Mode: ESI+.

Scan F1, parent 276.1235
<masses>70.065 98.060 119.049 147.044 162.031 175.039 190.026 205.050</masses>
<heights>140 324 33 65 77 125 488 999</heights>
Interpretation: Composition C15H18NO4+; not identified further. Possibly formed in the source. Eluted at 906 s.
Assigned peaks: 205.050 C11H9O4+ (loss of C4H9N); 190.026 C10H6O4+•; 175.039 C10H7O3+; 147.044 C9H7O2+; 98.060 C5H8NO+; 70.065 C4H8N+

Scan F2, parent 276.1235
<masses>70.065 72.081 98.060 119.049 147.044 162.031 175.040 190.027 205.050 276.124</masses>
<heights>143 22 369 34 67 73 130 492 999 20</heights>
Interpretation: Composition C15H18NO4+; not identified further. Possibly formed in the source. Eluted at 897 s.
Assigned peaks: 276.124 C15H18NO4+ precursor; 205.050 C11H9O4+ (loss of C4H9N); 190.027 C10H6O4+•; 175.040 C10H7O3+; 147.044 C9H7O2+; 98.060 C5H8NO+; 70.065 C4H8N+

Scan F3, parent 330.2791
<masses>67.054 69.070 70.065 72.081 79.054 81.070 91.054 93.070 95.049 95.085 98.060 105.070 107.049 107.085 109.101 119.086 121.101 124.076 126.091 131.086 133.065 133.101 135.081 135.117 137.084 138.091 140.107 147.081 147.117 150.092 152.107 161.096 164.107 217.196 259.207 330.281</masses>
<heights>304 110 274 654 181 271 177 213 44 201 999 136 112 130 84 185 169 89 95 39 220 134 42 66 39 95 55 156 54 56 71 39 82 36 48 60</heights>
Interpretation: Composition C22H36NO+; not identified further. Class: Pyrrolidines. Eluted at 914 s.
Assigned peaks: 330.281 C22H36NO+ precursor; 164.107 C10H14NO+; 152.107 C9H14NO+; 150.092 C9H12NO+; 147.117 C11H15+; 147.081 C10H11O+; 140.107 C8H14NO+; 138.091 C8H12NO+; 135.117 C10H15+; 135.081 C9H11O+; 133.101 C10H13+; 133.065 C9H9O+; 126.091 C7H12NO+; 124.076 C7H10NO+; 121.101 C9H13+; 119.086 C9H11+; 109.101 C8H13+; 107.085 C8H11+; 107.049 C7H7O+; 105.070 C8H9+; 98.060 C5H8NO+; 95.085 C7H11+; 95.049 C6H7O+; 93.070 C7H9+; 91.054 C7H7+; 81.070 C6H9+; 79.054 C6H7+; 72.081 C4H10N+; 70.065 C4H8N+; 69.070 C5H9+; 67.054 C5H7+

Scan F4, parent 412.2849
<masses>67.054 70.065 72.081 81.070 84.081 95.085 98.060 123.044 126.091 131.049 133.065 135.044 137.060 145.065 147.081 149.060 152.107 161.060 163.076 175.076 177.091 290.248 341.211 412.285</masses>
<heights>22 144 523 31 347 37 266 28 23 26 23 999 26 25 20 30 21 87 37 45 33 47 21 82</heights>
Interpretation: Composition C26H38NO3+; not identified further. Class: Benzodioxoles. Eluted at 900 s.
Assigned peaks: 412.285 C26H38NO3+ precursor; 290.248 C19H32NO+; 175.076 C11H11O2+; 161.060 C10H9O2+; 135.044 C8H7O2+; 98.060 C5H8NO+; 84.081 C5H10N+; 72.081 C4H10N+; 70.065 C4H8N+

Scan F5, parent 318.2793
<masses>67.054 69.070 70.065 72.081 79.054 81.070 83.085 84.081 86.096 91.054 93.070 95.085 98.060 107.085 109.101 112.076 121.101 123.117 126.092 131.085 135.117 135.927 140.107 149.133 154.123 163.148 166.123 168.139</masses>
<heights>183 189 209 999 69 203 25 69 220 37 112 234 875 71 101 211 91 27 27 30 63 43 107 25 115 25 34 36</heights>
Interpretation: Composition C21H36NO+; not identified further. Class: Piperidines. Eluted at 893 s.
Assigned peaks: 154.123 C9H16NO+; 140.107 C8H14NO+; 135.117 C10H15+; 121.101 C9H13+; 112.076 C6H10NO+; 109.101 C8H13+; 107.085 C8H11+; 98.060 C5H8NO+; 95.085 C7H11+; 93.070 C7H9+; 86.096 C5H12N+; 84.081 C5H10N+; 81.070 C6H9+; 79.054 C6H7+; 72.081 C4H10N+; 70.065 C4H8N+; 69.070 C5H9+; 67.054 C5H7+

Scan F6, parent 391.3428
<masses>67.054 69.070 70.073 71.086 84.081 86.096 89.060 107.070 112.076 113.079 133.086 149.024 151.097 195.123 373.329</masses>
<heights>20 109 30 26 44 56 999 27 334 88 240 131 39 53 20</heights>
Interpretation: C22H47O5+; most likely C22H46O5 as [M+H]+. No structure assigned. Eluted at 911 s.
Ranked candidates for C22H46O5 [M+H]+: 2-[2-[2-(2-tetradecoxyethoxy)ethoxy]ethoxy]ethanol, CCCCCCCCCCCCCCOCCOCCOCCOCCO (48%); CCCCCCCCCCC(C)CCOCCOCCOCCOCCO (in silico) (3%); other (49%)
Assigned peaks: 195.123 C8H19O5+; 69.070 C5H9+

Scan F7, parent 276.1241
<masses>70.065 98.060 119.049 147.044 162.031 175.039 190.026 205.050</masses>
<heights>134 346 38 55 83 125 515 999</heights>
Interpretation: Composition C15H18NO4+; not identified further. Possibly formed in the source. Eluted at 909 s.
Assigned peaks: 205.050 C11H9O4+ (loss of C4H9N); 190.026 C10H6O4+•; 175.039 C10H7O3+; 147.044 C9H7O2+; 98.060 C5H8NO+; 70.065 C4H8N+

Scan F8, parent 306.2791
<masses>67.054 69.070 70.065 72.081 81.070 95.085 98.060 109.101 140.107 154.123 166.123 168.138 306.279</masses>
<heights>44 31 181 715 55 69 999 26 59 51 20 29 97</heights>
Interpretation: Composition C20H36NO+; not identified further. Class: Pyrrolidines. Eluted at 917 s.
Assigned peaks: 306.279 C20H36NO+ precursor; 154.123 C9H16NO+; 140.107 C8H14NO+; 98.060 C5H8NO+; 95.085 C7H11+; 81.070 C6H9+; 72.081 C4H10N+; 70.065 C4H8N+; 67.054 C5H7+

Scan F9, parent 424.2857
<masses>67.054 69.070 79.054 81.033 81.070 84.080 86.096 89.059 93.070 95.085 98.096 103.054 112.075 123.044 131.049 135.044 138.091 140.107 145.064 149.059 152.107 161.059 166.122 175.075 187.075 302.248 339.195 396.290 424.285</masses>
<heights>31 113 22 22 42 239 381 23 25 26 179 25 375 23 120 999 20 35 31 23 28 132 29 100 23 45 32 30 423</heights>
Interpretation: Level 3: related to the [M+H]+ ion of Piperchabamide c, O=C(C=CC=CCCCCCCC=Cc1ccc2c(c1)OCO2)N1CCCCC1, with +C2H4 (+28.0313 Da). That gives C27H37NO3 ([M+H]+). Reads as C2H4 more (chain two carbons longer, or two methyls). The scaffold is a hypothesis. Eluted at 908 s.
Assigned peaks: 424.285 C27H38NO3+ precursor; 339.195 C22H27O3+ (loss of C5H11N); 187.075 C12H11O2+; 175.075 C11H11O2+; 166.122 C10H16NO+; 161.059 C10H9O2+; 145.064 C10H9O+; 140.107 C8H14NO+; 138.091 C8H12NO+; 135.044 C8H7O2+; 131.049 C9H7O+; 112.075 C6H10NO+; 103.054 C8H7+; 98.096 C6H12N+; 95.085 C7H11+; 93.070 C7H9+; 86.096 C5H12N+; 84.080 C5H10N+; 81.070 C6H9+; 81.033 C5H5O+; 79.054 C6H7+; 69.070 C5H9+; 67.054 C5H7+

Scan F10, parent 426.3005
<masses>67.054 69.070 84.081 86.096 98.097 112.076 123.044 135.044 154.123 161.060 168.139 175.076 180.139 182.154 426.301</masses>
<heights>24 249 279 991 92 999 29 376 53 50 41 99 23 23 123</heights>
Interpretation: C27H40NO3+; most likely C27H39NO3 as [M+H]+. No structure assigned. Class: Benzodioxoles. Eluted at 914 s.
Ranked candidates for C27H39NO3 [M+H]+: O=C(C=CCCCCCCCCCCC=Cc1ccc2c(c1)OCO2)N1CCCCC1 (in silico) (17%); other (83%)
Assigned peaks: 426.301 C27H40NO3+ precursor; 175.076 C11H11O2+; 168.139 C10H18NO+; 161.060 C10H9O2+; 154.123 C9H16NO+; 135.044 C8H7O2+; 112.076 C6H10NO+; 98.097 C6H12N+; 86.096 C5H12N+; 84.081 C5H10N+; 69.070 C5H9+

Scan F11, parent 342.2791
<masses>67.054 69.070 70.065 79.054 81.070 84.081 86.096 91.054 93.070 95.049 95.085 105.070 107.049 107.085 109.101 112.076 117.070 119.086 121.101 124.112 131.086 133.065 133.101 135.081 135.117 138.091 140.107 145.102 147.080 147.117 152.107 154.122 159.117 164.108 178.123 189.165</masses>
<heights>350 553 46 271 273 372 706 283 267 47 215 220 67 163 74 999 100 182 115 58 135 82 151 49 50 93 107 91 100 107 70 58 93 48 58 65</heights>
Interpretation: Composition C23H36NO+; not identified further. Eluted at 895 s.
Assigned peaks: 178.123 C11H16NO+; 159.117 C12H15+; 154.122 C9H16NO+; 152.107 C9H14NO+; 147.117 C11H15+; 147.080 C10H11O+; 145.102 C11H13+; 140.107 C8H14NO+; 138.091 C8H12NO+; 135.117 C10H15+; 135.081 C9H11O+; 133.101 C10H13+; 133.065 C9H9O+; 131.086 C10H11+; 124.112 C8H14N+; 121.101 C9H13+; 119.086 C9H11+; 117.070 C9H9+; 112.076 C6H10NO+; 109.101 C8H13+; 107.085 C8H11+; 107.049 C7H7O+; 105.070 C8H9+; 95.085 C7H11+; 95.049 C6H7O+; 93.070 C7H9+; 91.054 C7H7+; 86.096 C5H12N+; 84.081 C5H10N+; 81.070 C6H9+; 79.054 C6H7+; 70.065 C4H8N+; 69.070 C5H9+; 67.054 C5H7+

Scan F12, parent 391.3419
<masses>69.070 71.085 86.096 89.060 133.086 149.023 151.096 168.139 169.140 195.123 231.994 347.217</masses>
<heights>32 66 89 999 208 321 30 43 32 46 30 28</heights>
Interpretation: C22H47O5+; most likely C22H46O5 as [M+H]+. No structure assigned. Class: Organooxygen compounds. Eluted at 923 s.
Ranked candidates for C22H46O5 [M+H]+: 2-[2-[2-(2-tetradecoxyethoxy)ethoxy]ethoxy]ethanol, CCCCCCCCCCCCCCOCCOCCOCCOCCO (48%); CCCCCCCCCCC(C)CCOCCOCCOCCOCCO (in silico) (3%); other (49%)
Assigned peaks: 195.123 C8H19O5+; 71.085 C5H11+

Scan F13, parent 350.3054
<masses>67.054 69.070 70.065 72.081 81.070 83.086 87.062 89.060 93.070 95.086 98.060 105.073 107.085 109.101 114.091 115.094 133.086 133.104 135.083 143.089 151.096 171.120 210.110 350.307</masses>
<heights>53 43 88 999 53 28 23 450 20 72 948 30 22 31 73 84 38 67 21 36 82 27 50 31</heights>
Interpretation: C22H40NO2+; most likely C22H39NO2 as [M+H]+. No structure assigned. Eluted at 894 s.
Assigned peaks: 350.307 C22H40NO2+ precursor; 114.091 C6H12NO+; 98.060 C5H8NO+; 95.086 C7H11+; 81.070 C6H9+; 72.081 C4H10N+; 70.065 C4H8N+; 69.070 C5H9+; 67.054 C5H7+

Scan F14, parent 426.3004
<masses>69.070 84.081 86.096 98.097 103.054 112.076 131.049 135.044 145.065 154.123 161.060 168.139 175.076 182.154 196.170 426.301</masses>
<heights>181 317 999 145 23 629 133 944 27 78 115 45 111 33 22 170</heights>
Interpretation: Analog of Piperchabamide c (O=C(C=CC=CCCCCCCC=Cc1ccc2c(c1)OCO2)N1CCCCC1); mass difference +30.0470, +C2H6. So [M+H]+ of C27H39NO3. The scaffold is a hypothesis. Eluted at 919 s.
Assigned peaks: 426.301 C27H40NO3+ precursor; 175.076 C11H11O2+; 168.139 C10H18NO+; 161.060 C10H9O2+; 145.065 C10H9O+; 135.044 C8H7O2+; 131.049 C9H7O+; 112.076 C6H10NO+; 103.054 C8H7+; 98.097 C6H12N+; 86.096 C5H12N+; 84.081 C5H10N+; 69.070 C5H9+

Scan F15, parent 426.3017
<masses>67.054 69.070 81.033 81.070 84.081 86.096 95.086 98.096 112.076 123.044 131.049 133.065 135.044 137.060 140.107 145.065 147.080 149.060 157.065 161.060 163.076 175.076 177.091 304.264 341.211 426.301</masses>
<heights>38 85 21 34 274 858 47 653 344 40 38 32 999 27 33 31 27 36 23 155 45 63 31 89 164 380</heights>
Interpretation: Level 3: related to the [M+H]+ ion of Piperchabamide c, O=C(C=CC=CCCCCCCC=Cc1ccc2c(c1)OCO2)N1CCCCC1, with +C2H6 (+30.0470 Da). Likely C27H39NO3, observed as [M+H]+. The formula is firmer than the structure. Eluted at 924 s.
Assigned peaks: 426.301 C27H40NO3+ precursor; 341.211 C22H29O3+ (loss of C5H11N); 175.076 C11H11O2+; 161.060 C10H9O2+; 157.065 C11H9O+; 145.065 C10H9O+; 140.107 C8H14NO+; 135.044 C8H7O2+; 133.065 C9H9O+; 131.049 C9H7O+; 112.076 C6H10NO+; 98.096 C6H12N+; 95.086 C7H11+; 86.096 C5H12N+; 84.081 C5H10N+; 81.070 C6H9+; 81.033 C5H5O+; 69.070 C5H9+; 67.054 C5H7+

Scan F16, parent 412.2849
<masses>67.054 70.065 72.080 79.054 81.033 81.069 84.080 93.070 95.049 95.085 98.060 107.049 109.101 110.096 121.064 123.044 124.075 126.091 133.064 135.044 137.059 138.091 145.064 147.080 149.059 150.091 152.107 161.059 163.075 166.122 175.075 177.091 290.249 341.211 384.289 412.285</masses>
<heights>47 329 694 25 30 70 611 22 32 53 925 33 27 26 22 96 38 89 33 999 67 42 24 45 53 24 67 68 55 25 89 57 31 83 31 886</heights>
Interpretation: Composition C26H38NO3+; not identified further. Eluted at 905 s.
Assigned peaks: 412.285 C26H38NO3+ precursor; 341.211 C22H29O3+ (loss of C4H9N); 177.091 C11H13O2+; 175.075 C11H11O2+; 163.075 C10H11O2+; 161.059 C10H9O2+; 152.107 C9H14NO+; 149.059 C9H9O2+; 147.080 C10H11O+; 138.091 C8H12NO+; 137.059 C8H9O2+; 135.044 C8H7O2+; 126.091 C7H12NO+; 123.044 C7H7O2+; 98.060 C5H8NO+; 95.085 C7H11+; 84.080 C5H10N+; 81.069 C6H9+; 72.080 C4H10N+; 70.065 C4H8N+; 67.054 C5H7+

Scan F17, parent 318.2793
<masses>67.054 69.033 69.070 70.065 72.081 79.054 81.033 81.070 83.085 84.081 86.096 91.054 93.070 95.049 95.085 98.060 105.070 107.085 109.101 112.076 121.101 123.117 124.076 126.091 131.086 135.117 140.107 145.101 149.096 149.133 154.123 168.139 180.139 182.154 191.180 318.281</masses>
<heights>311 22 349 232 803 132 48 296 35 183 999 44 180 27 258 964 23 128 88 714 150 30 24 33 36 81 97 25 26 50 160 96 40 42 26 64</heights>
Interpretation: Composition C21H36NO+; not identified further. Class: Piperidines. Eluted at 898 s.
Assigned peaks: 318.281 C21H36NO+ precursor; 182.154 C11H20NO+; 180.139 C11H18NO+; 168.139 C10H18NO+; 154.123 C9H16NO+; 149.133 C11H17+; 140.107 C8H14NO+; 135.117 C10H15+; 121.101 C9H13+; 112.076 C6H10NO+; 109.101 C8H13+; 107.085 C8H11+; 98.060 C5H8NO+; 95.085 C7H11+; 93.070 C7H9+; 91.054 C7H7+; 86.096 C5H12N+; 84.081 C5H10N+; 81.070 C6H9+; 81.033 C5H5O+; 79.054 C6H7+; 72.081 C4H10N+; 70.065 C4H8N+; 69.070 C5H9+; 67.054 C5H7+

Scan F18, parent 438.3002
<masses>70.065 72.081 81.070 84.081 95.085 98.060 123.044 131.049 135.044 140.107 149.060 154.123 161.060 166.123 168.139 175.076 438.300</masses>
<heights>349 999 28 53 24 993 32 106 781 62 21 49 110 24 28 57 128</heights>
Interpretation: Composition C28H40NO3+; not identified further. Class: Benzodioxoles. Eluted at 916 s.
Assigned peaks: 438.300 C28H40NO3+ precursor; 175.076 C11H11O2+; 161.060 C10H9O2+; 154.123 C9H16NO+; 140.107 C8H14NO+; 135.044 C8H7O2+; 131.049 C9H7O+; 98.060 C5H8NO+; 84.081 C5H10N+; 72.081 C4H10N+; 70.065 C4H8N+

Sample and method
Organism or sample type: Piper
Acquired on: Orbitrap ID-X
Study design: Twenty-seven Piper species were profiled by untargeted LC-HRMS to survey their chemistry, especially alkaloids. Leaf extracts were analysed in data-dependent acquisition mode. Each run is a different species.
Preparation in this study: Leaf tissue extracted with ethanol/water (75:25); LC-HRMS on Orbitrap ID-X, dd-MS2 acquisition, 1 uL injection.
Material: leaf
Extract: ethanol/water 75:25
Method: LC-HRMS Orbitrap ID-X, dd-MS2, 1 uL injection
Study: Piper Plants LC-HRMS Screening
Tags: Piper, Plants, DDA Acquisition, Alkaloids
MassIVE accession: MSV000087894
